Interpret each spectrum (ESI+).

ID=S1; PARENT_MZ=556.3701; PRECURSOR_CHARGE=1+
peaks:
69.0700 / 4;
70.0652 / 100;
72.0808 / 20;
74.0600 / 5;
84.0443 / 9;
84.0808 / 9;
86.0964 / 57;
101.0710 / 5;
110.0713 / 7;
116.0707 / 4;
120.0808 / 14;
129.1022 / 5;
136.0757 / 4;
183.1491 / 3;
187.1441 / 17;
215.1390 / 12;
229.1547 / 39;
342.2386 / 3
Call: C27H50N5O7+; most likely C27H49N5O7 as [M+H]+. No structure assigned. Estimated probability 0.96. Retention 2.4 min.
Peak assignments: 70.0652 C4H8N+ | 72.0808 C4H10N+ | 74.0600 C3H8NO+ | 84.0443 C4H6NO+ | 84.0808 C5H10N+ | 86.0964 C5H12N+ | 101.0710 C4H9N2O+ | 110.0713 C5H8N3+ | 120.0808 C8H10N+ | 129.1022 C6H13N2O+ | 187.1441 C9H19N2O2+ | 215.1390 C10H19N2O3+ | 229.1547 C11H21N2O3+

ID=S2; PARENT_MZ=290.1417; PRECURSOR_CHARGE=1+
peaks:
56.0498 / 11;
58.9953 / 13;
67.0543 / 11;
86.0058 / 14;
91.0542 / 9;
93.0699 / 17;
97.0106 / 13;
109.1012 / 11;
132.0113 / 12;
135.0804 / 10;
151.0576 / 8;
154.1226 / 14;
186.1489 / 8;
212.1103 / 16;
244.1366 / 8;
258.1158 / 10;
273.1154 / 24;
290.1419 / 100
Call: C13H24NO4S+; most likely C13H23NO4S as [M+H]+. No structure assigned. Class: Carboxylic acids and derivatives. Estimated probability 0.99. Retention 2.4 min.
Chance of each structure for C13H23NO4S [M+H]+: COC(=O)CCCCCCCC1NC(C(=O)O)CS1 (in silico) 0.19 | other 0.81
Peak assignments: 56.0498 C3H6N+ | 58.9953 C2H3S+ | 67.0543 C5H7+ | 86.0058 C3H4NS+ | 91.0542 C7H7+ | 93.0699 C7H9+ | 97.0106 C5H5S+ | 109.1012 C8H13+ | 132.0113 C4H6NO2S+ | 135.0804 C9H11O+ | 151.0576 C9H11S+ | 154.1226 C9H16NO+ | 186.1489 C10H20NO2+ | 212.1103 C11H18NOS+ (loss of C2H6O3) | 244.1366 C12H22NO2S+ (loss of CH2O2) | 258.1158 C12H20NO3S+ (loss of CH4O) | 273.1154 C13H21O4S+ (loss of NH3) | 290.1419 precursor

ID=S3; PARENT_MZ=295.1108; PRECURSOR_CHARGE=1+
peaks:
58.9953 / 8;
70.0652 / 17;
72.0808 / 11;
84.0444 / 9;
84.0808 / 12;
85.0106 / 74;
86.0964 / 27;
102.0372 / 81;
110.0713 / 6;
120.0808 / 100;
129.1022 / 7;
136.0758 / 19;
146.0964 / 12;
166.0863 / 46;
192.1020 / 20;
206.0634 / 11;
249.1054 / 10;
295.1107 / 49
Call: C14H19N2O3S+; most likely C14H18N2O3S as [M+H]+. No structure assigned. Class: Carboxylic acids and derivatives. Estimated probability 0.97. Retention 2.4 min.
Peak assignments: 58.9953 C2H3S+ | 70.0652 C4H8N+ | 72.0808 C4H10N+ | 84.0444 C4H6NO+ | 84.0808 C5H10N+ | 85.0106 C4H5S+ | 86.0964 C5H12N+ | 102.0372 C4H8NS+ | 120.0808 C8H10N+ | 129.1022 C6H13N2O+ | 136.0758 C8H10NO+ | 146.0964 C10H12N+ | 166.0863 C9H12NO2+ | 192.1020 C11H14NO2+ | 206.0634 C11H12NOS+ (loss of C3H7NO2) | 249.1054 C13H17N2OS+ (loss of CH2O2) | 295.1107 precursor

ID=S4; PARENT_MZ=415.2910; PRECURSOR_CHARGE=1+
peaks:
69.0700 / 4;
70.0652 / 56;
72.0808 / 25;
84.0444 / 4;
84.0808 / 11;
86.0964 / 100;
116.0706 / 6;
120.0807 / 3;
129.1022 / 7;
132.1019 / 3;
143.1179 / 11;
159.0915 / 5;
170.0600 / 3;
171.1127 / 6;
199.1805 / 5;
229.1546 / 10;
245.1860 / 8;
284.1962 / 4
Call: C20H39N4O5+; most likely C20H38N4O5 as [M+H]+. No structure assigned. Estimated probability 0.98. Retention 2.4 min.
Peak assignments: 69.0700 C5H9+ | 70.0652 C4H8N+ | 72.0808 C4H10N+ | 84.0444 C4H6NO+ | 84.0808 C5H10N+ | 86.0964 C5H12N+ | 116.0706 C5H10NO2+ | 129.1022 C6H13N2O+ | 143.1179 C7H15N2O+ | 159.0915 C10H11N2+ | 171.1127 C8H15N2O2+ | 199.1805 C11H23N2O+ | 229.1546 C11H21N2O3+ | 245.1860 C12H25N2O3+

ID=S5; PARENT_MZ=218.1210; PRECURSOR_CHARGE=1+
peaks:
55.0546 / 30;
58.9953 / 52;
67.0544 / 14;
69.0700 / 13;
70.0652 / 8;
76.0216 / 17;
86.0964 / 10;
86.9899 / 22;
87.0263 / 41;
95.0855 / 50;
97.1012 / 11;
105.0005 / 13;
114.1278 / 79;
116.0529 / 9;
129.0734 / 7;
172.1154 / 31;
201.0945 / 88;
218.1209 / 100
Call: C10H20NO2S+; most likely C10H19NO2S as [M+H]+. No structure assigned. Class: Carboxylic acids and derivatives. Estimated probability 0.99. Retention 2.4 min.
Chance of each structure for C10H19NO2S [M+H]+: 2-hexyl-1,3-thiazolidine-4-carboxylic acid, CCCCCCC1NC(C(=O)O)CS1 0.38 | other 0.62
Peak assignments: 55.0546 C4H7+ | 58.9953 C2H3S+ | 67.0544 C5H7+ | 69.0700 C5H9+ | 70.0652 C4H8N+ | 76.0216 C2H6NS+ | 86.0964 C5H12N+ | 86.9899 C3H3OS+ | 87.0263 C4H7S+ | 95.0855 C7H11+ | 97.1012 C7H13+ | 105.0005 C3H5O2S+ | 114.1278 C7H16N+ | 116.0529 C5H10NS+ | 129.0734 C7H13S+ (loss of C3H7NO2) | 172.1154 C9H18NS+ (loss of CH2O2) | 201.0945 C10H17O2S+ (loss of NH3) | 218.1209 precursor

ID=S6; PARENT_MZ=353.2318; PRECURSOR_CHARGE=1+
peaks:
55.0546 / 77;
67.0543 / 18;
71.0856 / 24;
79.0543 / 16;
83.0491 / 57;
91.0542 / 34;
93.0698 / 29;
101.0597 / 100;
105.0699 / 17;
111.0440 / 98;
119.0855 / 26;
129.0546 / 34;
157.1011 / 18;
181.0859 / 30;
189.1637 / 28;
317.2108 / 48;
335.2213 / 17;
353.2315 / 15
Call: Composition C20H33O5+; not identified further. Estimated probability 1.00. Retention 2.5 min.
Peak assignments: 55.0546 C4H7+ | 67.0543 C5H7+ | 71.0856 C5H11+ | 79.0543 C6H7+ | 83.0491 C5H7O+ | 91.0542 C7H7+ | 93.0698 C7H9+ | 101.0597 C5H9O2+ | 105.0699 C8H9+ | 111.0440 C6H7O2+ | 119.0855 C9H11+ | 129.0546 C6H9O3+ | 157.1011 C12H13+ | 181.0859 C10H13O3+ | 189.1637 C14H21+ | 317.2108 C20H29O3+ (loss of 2 H2O) | 335.2213 C20H31O4+ (loss of H2O) | 353.2315 precursor

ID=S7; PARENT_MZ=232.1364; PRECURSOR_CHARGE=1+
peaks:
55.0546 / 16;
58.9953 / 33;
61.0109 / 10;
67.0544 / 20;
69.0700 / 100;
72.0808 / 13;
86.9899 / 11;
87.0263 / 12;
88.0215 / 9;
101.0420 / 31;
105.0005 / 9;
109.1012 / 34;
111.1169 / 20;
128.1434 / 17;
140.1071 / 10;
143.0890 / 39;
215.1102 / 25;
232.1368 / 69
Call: C11H22NO2S+; most likely C11H21NO2S as [M+H]+. No structure assigned. Class: Carboxylic acids and derivatives. Estimated probability 0.94. Retention 2.5 min.
Chance of each structure for C11H21NO2S [M+H]+: 2-heptan-3-yl-1,3-thiazolidine-4-carboxylic acid, CCCCC(CC)C1NC(C(=O)O)CS1 0.29 | 2-heptyl-1,3-thiazolidine-4-carboxylic acid, CCCCCCCC1NC(C(=O)O)CS1 0.18 | CCCCCC(C)C1NC(C(=O)O)CS1 (in silico) 0.03 | other 0.50
Peak assignments: 55.0546 C4H7+ | 58.9953 C2H3S+ | 61.0109 C2H5S+ | 67.0544 C5H7+ | 69.0700 C5H9+ | 72.0808 C4H10N+ | 86.9899 C3H3OS+ | 87.0263 C4H7S+ | 88.0215 C3H6NS+ | 101.0420 C5H9S+ | 105.0005 C3H5O2S+ | 109.1012 C8H13+ | 111.1169 C8H15+ | 128.1434 C8H18N+ | 140.1071 C8H14NO+ (loss of C3H8OS) | 143.0890 C8H15S+ (loss of C3H7NO2) | 215.1102 C11H19O2S+ (loss of NH3) | 232.1368 precursor

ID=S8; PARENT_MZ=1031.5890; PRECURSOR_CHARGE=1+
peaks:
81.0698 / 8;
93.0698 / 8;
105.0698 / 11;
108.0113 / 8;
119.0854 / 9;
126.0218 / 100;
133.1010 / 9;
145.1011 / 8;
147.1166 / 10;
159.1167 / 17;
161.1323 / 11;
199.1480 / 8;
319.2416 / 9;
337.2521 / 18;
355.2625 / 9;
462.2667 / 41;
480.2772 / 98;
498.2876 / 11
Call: Composition C52H91N2O14S2+; not identified further. Class: Steroids and steroid derivatives. Estimated probability 1.00. Retention 2.5 min.
Chance of each structure for C26H45NO7S [2M+H]+: taurohyocholic acid, CC(CCC(=O)NCCS(=O)(=O)O)C1CCC2C3C(O)C(O)C4CC(O)CCC4(C)C3CCC12C 0.30 | other 0.70
Peak assignments: 81.0698 C6H9+ | 93.0698 C7H9+ | 105.0698 C8H9+ | 108.0113 C2H6NO2S+ | 119.0854 C9H11+ | 126.0218 C2H8NO3S+ | 133.1010 C10H13+ | 145.1011 C11H13+ | 147.1166 C11H15+ | 159.1167 C12H15+ | 161.1323 C12H17+ | 199.1480 C15H19+ | 355.2625 C24H35O2+ | 462.2667 C26H40NO4S+

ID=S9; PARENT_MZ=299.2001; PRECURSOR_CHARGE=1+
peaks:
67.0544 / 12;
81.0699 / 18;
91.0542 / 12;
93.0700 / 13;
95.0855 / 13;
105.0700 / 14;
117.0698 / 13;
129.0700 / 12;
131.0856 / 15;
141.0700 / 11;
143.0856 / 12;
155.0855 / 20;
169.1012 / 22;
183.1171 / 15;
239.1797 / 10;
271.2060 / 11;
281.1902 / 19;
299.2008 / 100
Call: Precursor ion composition C20H27O2+; no structure assigned. Retention 2.6 min.
Peak assignments: 67.0544 C5H7+ | 81.0699 C6H9+ | 91.0542 C7H7+ | 93.0700 C7H9+ | 95.0855 C7H11+ | 105.0700 C8H9+ | 117.0698 C9H9+ | 129.0700 C10H9+ | 131.0856 C10H11+ | 141.0700 C11H9+ | 143.0856 C11H11+ | 155.0855 C12H11+ | 169.1012 C13H13+ | 183.1171 C14H15+ | 239.1797 C18H23+ (loss of C2H4O2) | 271.2060 C19H27O+ (loss of CO) | 281.1902 C20H25O+ (loss of H2O) | 299.2008 precursor

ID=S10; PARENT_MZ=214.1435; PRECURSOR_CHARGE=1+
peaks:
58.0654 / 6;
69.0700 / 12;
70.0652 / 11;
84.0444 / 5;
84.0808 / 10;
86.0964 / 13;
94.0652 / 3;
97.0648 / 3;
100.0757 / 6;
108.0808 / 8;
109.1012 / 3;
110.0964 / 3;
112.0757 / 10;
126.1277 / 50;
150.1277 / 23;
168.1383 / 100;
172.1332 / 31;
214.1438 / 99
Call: C11H20NO3+; most likely C11H19NO3 as [M+H]+. No structure assigned. Estimated probability 0.97. Retention 2.6 min.
Chance of each structure for C11H19NO3 [M+H]+: 4-methyl-2-[[(Z)-4-oxopent-2-en-2-yl]amino]pentanoic acid, CC(=O)C=C(C)NC(CC(C)C)C(=O)O 0.30 | CCC(C)C(NC(C)=CC(C)=O)C(=O)O (in silico) 0.03 | other 0.67
Peak assignments: 58.0654 C3H8N+ | 69.0700 C5H9+ | 70.0652 C4H8N+ | 84.0444 C4H6NO+ | 84.0808 C5H10N+ | 86.0964 C5H12N+ | 100.0757 C5H10NO+ | 108.0808 C7H10N+ | 112.0757 C6H10NO+ | 126.1277 C8H16N+ (loss of C3H4O3) | 150.1277 C10H16N+ (loss of CH2O2 + H2O) | 168.1383 C10H18NO+ (loss of CH2O2) | 172.1332 C9H18NO2+ (loss of C2H2O) | 214.1438 precursor

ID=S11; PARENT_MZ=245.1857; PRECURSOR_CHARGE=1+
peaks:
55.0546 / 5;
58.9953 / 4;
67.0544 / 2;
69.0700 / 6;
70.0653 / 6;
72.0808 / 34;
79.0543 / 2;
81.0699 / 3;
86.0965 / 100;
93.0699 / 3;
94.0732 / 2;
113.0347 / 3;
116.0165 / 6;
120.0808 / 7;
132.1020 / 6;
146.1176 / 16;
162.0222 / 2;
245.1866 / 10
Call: Formula C12H24N2O3, ion [M+H]+. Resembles H-Leu-Ile-OH (CCC(C)C(NC(=O)C(N)CC(C)C)C(=O)O) but not peak for peak; possibly an isomer. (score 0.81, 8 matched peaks). Retention 2.6 min.
Peak assignments: 55.0546 C4H7+ | 69.0700 C5H9+ | 70.0653 C4H8N+ | 72.0808 C4H10N+ | 86.0965 C5H12N+ | 120.0808 C8H10N+ | 132.1020 C6H14NO2+ | 146.1176 C7H16NO2+ (loss of C5H9NO) | 245.1866 precursor

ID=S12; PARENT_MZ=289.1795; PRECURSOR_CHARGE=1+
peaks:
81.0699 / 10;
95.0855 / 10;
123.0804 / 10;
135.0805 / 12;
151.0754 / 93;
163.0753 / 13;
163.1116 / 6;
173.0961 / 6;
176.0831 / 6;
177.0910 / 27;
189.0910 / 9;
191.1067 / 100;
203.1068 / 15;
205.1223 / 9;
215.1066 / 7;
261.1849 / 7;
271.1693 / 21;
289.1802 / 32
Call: Composition C18H25O3+; not identified further. Estimated probability 0.99. Retention 2.6 min.
Peak assignments: 81.0699 C6H9+ | 95.0855 C7H11+ | 123.0804 C8H11O+ | 135.0805 C9H11O+ | 151.0754 C9H11O2+ | 163.0753 C10H11O2+ | 163.1116 C11H15O+ | 173.0961 C12H13O+ | 177.0910 C11H13O2+ | 189.0910 C12H13O2+ | 191.1067 C12H15O2+ (loss of C6H10O) | 203.1068 C13H15O2+ (loss of C5H10O) | 205.1223 C13H17O2+ (loss of C5H8O) | 215.1066 C14H15O2+ (loss of C4H10O) | 261.1849 C17H25O2+ (loss of CO) | 271.1693 C18H23O2+ (loss of H2O) | 289.1802 precursor

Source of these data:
Source: Mus musculus
Instrument: Q Exactive
Setting: duodenum
Treatment: Trypanosoma cruzi infection
Health: Chagas disease
Method: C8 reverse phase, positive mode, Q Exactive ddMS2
Material: small intestine tissue
Distance from anus: 50 cm
Time: 89 days post infection
Project: Mice GIMap Small-Intestine Positive
